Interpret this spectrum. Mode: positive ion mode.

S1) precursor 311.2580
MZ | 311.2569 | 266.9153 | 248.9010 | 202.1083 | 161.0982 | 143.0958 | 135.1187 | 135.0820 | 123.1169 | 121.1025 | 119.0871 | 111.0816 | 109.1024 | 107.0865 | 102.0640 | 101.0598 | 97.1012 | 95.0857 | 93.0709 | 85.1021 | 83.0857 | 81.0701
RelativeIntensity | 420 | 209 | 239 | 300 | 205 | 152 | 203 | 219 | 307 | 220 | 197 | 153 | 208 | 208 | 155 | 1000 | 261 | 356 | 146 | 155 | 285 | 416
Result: Composition C19H35O3+; not identified further. Estimated probability 0.99. Eluted at 224 s.
Peaks: 81.0701 C6H9+; 83.0857 C6H11+; 85.1021 C6H13+; 95.0857 C7H11+; 97.1012 C7H13+; 101.0598 C5H9O2+; 107.0865 C8H11+; 311.2569 precursor
Ranked candidates for C19H34O3 [M+H]+: S-Methoprene, COC(C)(C)CCCC(C)CC=CC(C)=CC(=O)OC(C)C: 0.07; 2-hydroxyheptadeca-3,16-dienyl acetate, C=CCCCCCCCCCCCC=CC(O)COC(C)=O: 0.03; other: 0.90

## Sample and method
Organisms in the study include: Homo sapiens, Propionibacterium acnes
Acquired on: Q Exactive
Preparation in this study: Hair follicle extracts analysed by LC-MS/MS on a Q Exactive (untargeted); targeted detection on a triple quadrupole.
Project: hair follicles propimycin detection
Tags: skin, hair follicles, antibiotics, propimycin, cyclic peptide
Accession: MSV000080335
